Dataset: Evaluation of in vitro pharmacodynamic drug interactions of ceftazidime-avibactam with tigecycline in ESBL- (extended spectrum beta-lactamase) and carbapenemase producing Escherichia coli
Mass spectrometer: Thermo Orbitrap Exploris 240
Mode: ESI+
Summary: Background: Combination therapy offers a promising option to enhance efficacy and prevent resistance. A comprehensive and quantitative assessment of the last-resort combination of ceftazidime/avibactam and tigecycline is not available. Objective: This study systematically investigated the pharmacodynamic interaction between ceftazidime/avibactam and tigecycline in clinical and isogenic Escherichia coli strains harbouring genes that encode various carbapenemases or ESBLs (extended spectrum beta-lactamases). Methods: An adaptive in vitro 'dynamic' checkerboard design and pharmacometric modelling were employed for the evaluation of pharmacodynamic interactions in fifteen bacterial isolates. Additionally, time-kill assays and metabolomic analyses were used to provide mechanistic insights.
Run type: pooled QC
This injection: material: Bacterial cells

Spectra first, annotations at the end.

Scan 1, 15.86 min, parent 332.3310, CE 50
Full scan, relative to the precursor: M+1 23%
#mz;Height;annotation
58.0651;367;C3H8N+
91.0542;1000;C7H7+
116.8530;31;
187.8504;39;
240.2690;179;C16H34N+ loss of C7H8
332.3312;323;C23H42N+ (precursor)
Scan 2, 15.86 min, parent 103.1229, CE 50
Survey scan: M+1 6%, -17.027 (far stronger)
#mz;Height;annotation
69.0697;175;
86.0963;1000;C5H12N+ loss of NH3
92.9753;159;
Scan 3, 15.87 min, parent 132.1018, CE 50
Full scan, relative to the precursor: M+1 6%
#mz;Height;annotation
41.0386;61;C3H5+ loss of C3H9NO2
43.0542;32;C3H7+ loss of C3H7NO2
44.0494;146;C2H6N+ loss of C4H8O2
56.0495;60;
57.0334;189;
58.0288;60;
68.0496;40;
69.0698;79;C5H9+ loss of CH5NO2
86.0601;77;
86.0964;1000;C5H12N+ loss of CH2O2
Scan 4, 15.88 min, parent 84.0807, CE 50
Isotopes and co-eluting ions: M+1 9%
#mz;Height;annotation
42.0336;22;C2H4N+ loss of C3H6
56.0494;221;C3H6N+ loss of C2H4
84.0807;1000;C5H10N+ (precursor)
Scan 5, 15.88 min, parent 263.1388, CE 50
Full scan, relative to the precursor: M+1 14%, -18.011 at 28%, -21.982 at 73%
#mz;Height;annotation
70.0142;43;
70.0650;1000;C4H8N+ loss of C10H11NO3
84.0444;82;C4H6NO+ loss of C10H13NO2
84.0809;172;C5H10N+ loss of C9H9NO3
86.0966;126;C5H12N+ loss of C9H7NO3
110.0717;85;
231.1252;51;
Scan 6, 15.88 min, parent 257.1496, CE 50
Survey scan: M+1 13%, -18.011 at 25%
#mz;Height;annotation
50.0624;67;
70.0652;214;C4H8N+ loss of C8H13NO4
84.0810;265;C5H10N+ loss of C7H11NO4
96.0154;77;
98.0603;262;C5H8NO+ loss of C7H13NO3
98.0964;1000;C6H12N+ loss of C6H9NO4
139.0868;74;C7H11N2O+ loss of C5H10O3
223.1447;99;
Scan 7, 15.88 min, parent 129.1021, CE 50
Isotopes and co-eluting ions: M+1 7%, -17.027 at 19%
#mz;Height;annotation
73.1042;59;
84.0446;76;C4H6NO+ loss of C2H7N
84.0807;1000;C5H10N+ loss of CH3NO
129.1021;154;C6H13N2O+ (precursor)
Scan 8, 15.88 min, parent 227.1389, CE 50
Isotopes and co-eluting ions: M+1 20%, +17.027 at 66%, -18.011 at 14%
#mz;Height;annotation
58.0650;654;C3H8N+ loss of C8H11NO3
68.0495;521;C4H6N+ loss of C7H13NO3
70.0651;1000;C4H8N+ loss of C7H11NO3
72.0812;548;C4H10N+ loss of C7H9NO3
82.0655;508;C5H8N+ loss of C6H11NO3
86.0966;447;C5H12N+ loss of C6H7NO3
153.1388;712;C9H17N2+ loss of C2H2O3
155.8144;374;
181.1335;515;C10H17N2O+ loss of CH2O2
Scan 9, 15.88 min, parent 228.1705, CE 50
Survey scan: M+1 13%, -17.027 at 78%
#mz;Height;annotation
57.0128;181;
72.0808;387;C4H10N+ loss of C7H12N2O2
84.0808;1000;C5H10N+ loss of C6H12N2O2
99.0918;248;C5H11N2+ loss of C6H11NO2
127.0863;329;C6H11N2O+ loss of C5H11NO
211.1443;578;C11H19N2O2+ loss of NH3
219.0186;161;
Scan 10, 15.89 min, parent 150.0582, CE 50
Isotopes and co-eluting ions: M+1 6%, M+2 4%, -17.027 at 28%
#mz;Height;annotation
56.0494;1000;C3H6N+ loss of C2H6O2S
61.0106;856;C2H5S+ loss of C3H7NO2
74.0238;77;C2H4NO2+ loss of C3H8S
87.0266;113;C4H7S+ loss of CH5NO2
102.0552;138;C4H8NO2+ loss of CH4S
104.0529;351;C4H10NS+ loss of CH2O2
133.0320;230;C5H9O2S+ loss of NH3
Scan 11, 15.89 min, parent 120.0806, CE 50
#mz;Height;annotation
42.0336;14;
56.0494;83;C3H6N+ loss of C5H4
74.0600;112;
77.0385;38;C6H5+ loss of C2H5N
91.0543;46;C7H7+ loss of CH3N
93.0698;113;C7H9+ loss of HCN
102.0550;20;
103.0542;446;C8H7+ loss of NH3
105.0442;18;
120.0807;1000;C8H10N+ (precursor)
Scan 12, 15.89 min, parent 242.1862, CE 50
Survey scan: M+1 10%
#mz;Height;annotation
84.0808;527;C5H10N+ loss of C7H14N2O2
85.0397;278;C3H5N2O+ loss of C9H19NO
86.0965;540;C5H12N+ loss of C7H12N2O2
112.0756;356;C6H10NO+ loss of C6H14N2O
113.1074;342;C6H13N2+ loss of C6H11NO2
141.1022;441;C7H13N2O+ loss of C5H11NO
197.1651;437;C11H21N2O+ loss of CH3NO
203.2329;184;
225.1598;1000;C12H21N2O2+ loss of NH3
242.1866;308;C12H24N3O2+ (precursor)

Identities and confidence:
1 (332.3310): Composition C23H42N+; not identified further. Likely class: Benzene and substituted derivatives.
2 (103.1229): Ion C5H15N2+, likely [M+H]+ of C5H14N2; structure open. Likely class: Organonitrogen compounds. Estimated probability 0.95.
Structure candidates for C5H14N2 [M+H]+, most likely first: Cadaverine, NCCCCCN, p=8%; Dimethylaminopropylamine, CN(C)CCCN, p=5%; N-Isopropylethylenediamine, CC(C)NCCN, p=4%; N'-methyl-N'-propan-2-ylmethanediamine, CC(C)N(C)CN, p=4%; 2-methylbutane-1,1-diamine, CCC(C)C(N)N, p=3%; none of these, p=76%
3 (132.1018): C6H13NO2, [M+H]+: Leucine or an isomer (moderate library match). OC(=O)C(N)CC(C)C Could also be Norleucine (CCCCC(N)C(=O)O). Compound class: Carboxylic acids and derivatives.
4 (84.0807): Composition C5H10N+; not identified further. Possibly formed in the source.
5 (263.1388): Composition C14H19N2O3+; not identified further.
6 (257.1496): Ion C12H21N2O4+, likely [M+H]+ of C12H20N2O4; structure open. Likely class: Carboxylic acids and derivatives. Estimated probability 0.74.
Structure candidates for C12H20N2O4 [M+H]+, most likely first: CCC(C)C(NC(=O)CN1CCCC1=O)C(=O)O, p=10%; CC(C)CC(NC(=O)C1CCCN1C=O)C(=O)O (in silico), p=6%; CCC(C)C(NC(=O)C1CCCN1C=O)C(=O)O (in silico), p=5%; CC(C)CC(NC(=O)CN1CCCC1=O)C(=O)O, p=3%; none of these, p=76%
7 (129.1021): Composition C6H13N2O+; not identified further. Likely class: Carboxylic acids and derivatives. Possibly formed in the source. Estimated probability 1.00.
8 (227.1389): Ion C11H19N2O3+, likely [M+H]+ of C11H18N2O3; structure open. Likely class: Carboxylic acids and derivatives.
Structure candidates for C11H18N2O3 [M+H]+, most likely first: cyclo(L-Leu-L-4-Hyp), CC(C)CC1NC(=O)C2CC(O)CN2C1=O, p=12%; CC(C)CC1NC(=O)C2C(O)CCN2C1=O, p=10%; CCC(C)C1NC(=O)C2C(O)CCN2C1=O, p=7%; CCC(C)C1NC(=O)C2CCC(O)N2C1=O, p=4%; Staphyloamide A, CCC(C)C1NC(=O)C2(O)CCCN2C1=O, p=4%; none of these, p=63%
9 (228.1705): Composition C11H22N3O2+; not identified further. Estimated probability 0.97.
10 (150.0582): C5H11NO2S, seen as [M+H]+. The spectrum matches Methionine, C(=O)(O)C(N)CCSC (MSI level 2). (Carboxylic acids and derivatives)
11 (120.0806): Composition C8H10N+; not identified further. Possibly formed in the source. Estimated probability 1.00.
12 (242.1862): Ion C12H24N3O2+, likely [M+H]+ of C12H23N3O2; structure open.
Structure candidates for C12H23N3O2 [M+H]+, most likely first: 3-(4-aminobutyl)-6-(2-methylpropyl)piperazine-2,5-dione, CC(C)CC1NC(=O)C(CCCCN)NC1=O, p=34%; 3-(4-aminobutyl)-6-[(2S)-butan-2-yl]piperazine-2,5-dione, CCC(C)C1NC(=O)C(CCCCN)NC1=O (in silico), p=12%; none of these, p=54%
